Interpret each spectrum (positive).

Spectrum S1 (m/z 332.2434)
strong (>30%): 332.2395 [C17H34NO5+ precursor]
medium (5-30%): 80.9393 81.0714 85.0265 134.0217 135.1179 139.0275 145.0632 [C10H9O+ (C7H25NO4 lost)] 149.0614 153.1260 [C10H17O+ (C7H17NO4 lost)] 200.0954 204.1232 255.1052 256.0884 271.1123 273.1729 280.1035 290.9527 315.1650 323.0002 325.6892
weak (<5%): 196.8973 255.1489 277.1909 290.0699 313.1180 313.2856 314.0827
Result: Level 3: CAR 10:0;O | C17H33NO5 | [M+H]+. The places of the oxygens and of any double bond are not determined. It comes off at 5.5 min.

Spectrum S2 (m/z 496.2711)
strong (>30%): 126.0214 [C2H8NO3S+] 496.2725 [C26H42NO6S+ precursor]
medium (5-30%): 157.0994 [C12H13+] 159.1143 161.0946 [C11H13O+] 161.1328 211.1442 300.1318 321.1239 335.2346 [C24H31O+ (C2H11NO5S lost)] 336.2408 [C24H32O+•] 353.2457 [C24H33O2+ (C2H9NO4S lost)] 460.2516 [C26H38NO4S+ (2 H2O lost)] 478.2646
weak (<5%): 121.0996 [C9H13+] 125.0962 [C8H13O+] 170.1090 175.1036 183.1167 [C14H15+] 186.1348 193.0982 208.0629 [C7H14NO4S+] 215.1407 [C15H19O+] 223.1470 [C17H19+] 226.1637 317.2281 461.2425 479.2707
Result: The ion is C26H42NO6S+. Likely class: Steroids and steroid derivatives. It comes off at 5.6 min.

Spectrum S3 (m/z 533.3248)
strong (>30%): 462.2672 [C26H40NO4S+ (H9NO3 lost)] 498.2881 [C26H44NO6S+ (H2O + NH3 lost)] 516.2979 [C26H46NO7S+ (NH3 lost)]
medium (5-30%): 126.0216 [C2H8NO3S+] 148.0039 199.1443 208.0652 209.1302 227.1441 [C13H23OS+] 319.2414 337.2508 463.2676 464.2736 480.2760 [C26H42NO5S+ (2 H2O + NH3 lost)] 481.2814 499.2870 500.2141 500.2948 517.3014 518.2272 533.3260 [C26H49N2O7S+ precursor]
weak (<5%): 338.2599 481.2436 482.2798
Result: C26H45NO7S, [M+NH4]+: Taurocholic acid or an isomer (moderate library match). CC(CCC(O)=NCCS(=O)(=O)O)C1CCC2C3C(O)CC4CC(O)CCC4(C)C3CC(O)C12C. Class: Lipids and lipid-like molecules / Steroids and steroid derivatives. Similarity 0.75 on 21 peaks. It comes off at 5.9 min.

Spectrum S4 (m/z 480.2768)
strong (>30%): 337.2483 [C24H33O+ (C2H9NO4S lost)] 462.2659 [C26H40NO4S+ (H2O lost)] 480.2802 [C26H42NO5S+ precursor]
medium (5-30%): 119.0873 [C6H15S+] 121.1007 [C9H13+] 126.0209 [C2H8NO3S+] 131.9523 133.0968 151.0708 165.0621 169.0983 173.1350 [C10H21S+] 185.1325 [C14H17+] 208.0588 [C10H10NO4+] 213.1664 [C13H25S+] 223.1437 234.0746 [C12H12NO4+] 237.1763 244.1666 [C16H22NO+] 248.0965 253.0029 295.2118 338.2519 339.2594 433.1988 463.2662 470.4472 478.2479
Result: The ion is C26H42NO5S+. Likely class: Steroids and steroid derivatives. May be an in-source fragment. It comes off at 5.9 min.

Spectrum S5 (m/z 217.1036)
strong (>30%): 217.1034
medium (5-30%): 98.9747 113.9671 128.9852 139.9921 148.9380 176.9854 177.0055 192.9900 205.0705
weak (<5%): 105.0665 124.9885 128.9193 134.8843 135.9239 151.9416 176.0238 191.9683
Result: No annotation. It comes off at 6.1 min.

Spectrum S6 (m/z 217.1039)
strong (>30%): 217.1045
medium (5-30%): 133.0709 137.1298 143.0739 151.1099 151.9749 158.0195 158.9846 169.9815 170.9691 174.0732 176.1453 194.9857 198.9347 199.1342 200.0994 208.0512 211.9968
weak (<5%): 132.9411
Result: No annotation. It comes off at 6.1 min.

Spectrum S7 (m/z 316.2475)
strong (>30%): 85.0272 [C4H5O2+] 316.2463 [C17H34NO4+ precursor]
medium (5-30%): 144.0988 257.1769
weak (<5%): 81.0322 [C5H5O+] 86.0285 94.0287 [C5H4NO+] 111.1183 129.0675 132.0798 [C9H10N+ (C8H24O4 lost)] 133.1045 145.1002 155.1360 156.1478 177.0166 186.0686 194.9594 217.9680 240.1287 255.1087 271.1450 281.0729 287.1406 293.1022 298.2552 299.0812 299.1345 300.1453
Result: The ion is C17H34NO4+. Likely class: Fatty Acyls. It comes off at 6.4 min.

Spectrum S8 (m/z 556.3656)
strong (>30%): 556.3670 [C30H54NO6S+ precursor]
medium (5-30%): 253.1945 [C19H25+] 363.3028 [C27H39+ (C3H15NO6S lost)] 381.3161 [C24H45OS+ (C6H9NO5 lost)] 382.3176 502.3329 [C30H48NO3S+ (3 H2O lost)] 520.3461 538.3562 [C30H52NO5S+ (H2O lost)]
weak (<5%): 122.0269 [C3H8NO2S+] 143.0873 [C8H15S+] 159.1176 161.1285 171.1155 [C13H15+] 187.1485 197.1311 [C15H17+] 199.1454 [C15H19+] 225.1631 [C17H21+] 251.1780 [C19H23+] 255.2091 [C19H27+] 267.2104 281.2270 [C18H33S+] 364.3047 399.3281 [C24H47O2S+ (C6H7NO4 lost)] 484.3202 [C30H46NO2S+ (H8O4 lost)] 485.3188 503.3378 521.3499 539.3602
Result: Likely formula C30H53NO6S ([M+H]+, ion C30H54NO6S+). Likely class: Steroids and steroid derivatives. It comes off at 6.4 min.

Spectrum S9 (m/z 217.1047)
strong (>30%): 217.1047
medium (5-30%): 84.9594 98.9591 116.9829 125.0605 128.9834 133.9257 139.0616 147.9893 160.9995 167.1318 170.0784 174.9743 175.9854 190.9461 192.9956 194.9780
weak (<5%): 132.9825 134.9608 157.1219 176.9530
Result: Unassigned. It comes off at 6.5 min.

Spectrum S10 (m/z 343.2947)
strong (>30%): 240.2314 [C15H30NO+ (C4H9NO2 lost)] 343.2948 [C19H39N2O3+ precursor]
medium (5-30%): 241.2336
Result: The ion is C19H39N2O3+. Likely class: Carboxylic acids and derivatives. It comes off at 6.8 min.

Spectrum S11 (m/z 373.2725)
strong (>30%): 355.2628 [C24H35O2+ (H2O lost)] 356.2661 373.2715 [C24H37O3+ precursor]
medium (5-30%): 85.1046 105.0690 [C8H9+] 107.0861 119.0823 134.9995 149.1018 159.1163 [C12H15+] 161.0109 179.1038 199.1460 [C15H19+ (C9H18O3 lost)] 200.9460 205.1146 209.1297 213.1698 217.1339 239.1832 244.9926 245.1565 251.2007 [C16H27O2+ (C8H10O lost)] 261.0181 282.1497 288.9971 331.9153 337.2482 [C24H33O+ (2 H2O lost)] 371.1803
Result: The ion is C24H37O3+. It comes off at 6.8 min.

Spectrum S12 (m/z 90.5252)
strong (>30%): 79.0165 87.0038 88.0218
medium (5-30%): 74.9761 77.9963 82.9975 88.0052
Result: Unknown. It comes off at 7.3 min.

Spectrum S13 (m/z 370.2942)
strong (>30%): 370.2946 [C21H40NO4+ precursor]
medium (5-30%): 85.0280 [C4H5O2+] 268.2620 [C17H34NO+ (C4H6O3 lost)]
weak (<5%): 100.1083 107.0850 [C8H11+] 121.0992 144.0994 185.0450 191.1892 191.9958 209.1908 214.0939 217.1951 229.1386 230.1119 233.0029 235.1055 280.9426 295.8379 310.1494 311.2196 [C18H31O4+ (C3H9N lost)] 329.1282 332.1687 335.2409 342.1266 366.2101 366.9980 368.2825
Result: The ion is C21H40NO4+. It comes off at 7.6 min.

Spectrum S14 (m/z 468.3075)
strong (>30%): 184.0728 [C5H15NO4P+] 468.3076 [C22H47NO7P+ precursor]
medium (5-30%): 104.1060 [C5H14NO+]
weak (<5%): 124.9985 [C2H6O4P+] 185.0764 285.2388 [C17H33O3+ (C5H14NO4P lost)] 450.2960 [C22H45NO6P+ (H2O lost)]
Result: lysophosphatidylcholine; LPC 14:0; C22H46NO7P; [M+H]+. It comes off at 7.7 min.

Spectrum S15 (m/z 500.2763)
strong (>30%): 359.2590
medium (5-30%): 93.0698 [C7H9+] 119.0837 [C9H11+] 131.0814 159.1184 328.2592 359.2137 360.2622 500.2770 [C25H43NO7P+ precursor]
weak (<5%): 81.0665
Result: Fragments are those of a lysophosphatidylethanolamine. Mass fits LPE 20:5, C25H42NO7P, as [M+H]+. The chain is known only by its carbons and double bonds. It comes off at 7.7 min.

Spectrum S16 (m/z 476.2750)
strong (>30%): 335.2559 [C21H35O3+ (C2H8NO4P lost)] 476.2759 [C23H43NO7P+ precursor]
medium (5-30%): 98.9851 121.0979 123.1167 [C9H15+] 151.9798 163.1513 216.0521 [C9H13O4P+•] 241.0832 299.1454 304.2647 336.2608 373.0717 415.2192 [C21H36O6P+ (C2H7NO lost)] 450.1050 458.2636 [C23H41NO6P+ (H2O lost)] 459.2612
weak (<5%): 80.0570 117.0692 [C9H9+] 160.9635 [C4H2O5P+] 173.1279 237.8763 325.2257 336.2100 356.2334 [C19H35NO3P+ (C4H8O4 lost)] 385.9578 428.8861 474.2553
Result: lysophosphatidylethanolamine; LPE 18:3; C23H42NO7P; [M+H]+. It comes off at 7.8 min.

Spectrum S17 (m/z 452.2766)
strong (>30%): 311.2556 [C19H35O3+ (C2H8NO4P lost)] 452.2795 [C21H43NO7P+ precursor]
medium (5-30%): 280.2600 [C18H34NO+ (C3H9O6P lost)] 312.2600 434.2691
weak (<5%): 104.1040 280.1865 281.2641 313.2645 339.1503 369.2104 435.2742 440.6645
Result: Lipid: LPE 16:1 (C21H42NO7P, [M+H]+). It comes off at 7.9 min.

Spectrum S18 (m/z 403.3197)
strong (>30%): 367.2979 [C26H39O+ (2 H2O lost)] 385.3113
medium (5-30%): 123.0516 132.1018 157.0991 [C12H13+] 171.1177 184.1267 187.1465 [C14H19+] 197.1328 239.1806 240.0099 240.1815 251.1956 253.0068 253.0926 253.1086 253.1951 254.2023 255.2153 295.2409 305.8957 332.0883 335.7090 349.2852 [C26H37+ (3 H2O lost)] 368.3037 382.0593 386.3098 398.2475
Result: The ion is C26H43O3+. It comes off at 7.9 min.

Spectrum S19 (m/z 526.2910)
strong (>30%): 385.2717 [C25H37O3+ (C2H8NO4P lost)] 524.2684 526.2919 [C27H45NO7P+ precursor]
medium (5-30%): 79.0518 105.0722 133.1008 [C10H13+] 171.1157 [C13H15+] 386.2698 480.2161 481.2220 482.2360 508.2769 [C27H43NO6P+ (H2O lost)] 523.2579
weak (<5%): 118.0716 135.1185 159.1166 [C12H15+] 183.0857 185.0723 197.1323 [C15H17+] 216.0517 258.0495 [C10H13NO5P+] 311.2408 318.9950 368.0859 372.2554 380.7068 462.2030 517.7335
Result: LPE 22:6, C27H44NO7P, [M+H]+; lysophosphatidylethanolamine by its class-specific fragments. It comes off at 8.1 min.

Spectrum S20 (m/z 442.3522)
strong (>30%): 442.3518 [C25H48NO5+ precursor]
medium (5-30%): 85.0278 [C4H5O2+]
weak (<5%): 86.0306 95.0895 99.0755 119.0860 129.0765 135.1147 137.1306 [C10H17+] 144.0999 [C7H14NO2+] 145.0486 [C6H9O4+] 146.0499 179.1799 204.1238 219.2118
Result: Fragments are those of a acylcarnitine. Mass fits CAR 18:1;O, C25H47NO5, as [M+H]+. It comes off at 8.2 min.

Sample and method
Species: Mus musculus
Mass spectrometer: maXis
Health: autism spectrum disorder model
Project: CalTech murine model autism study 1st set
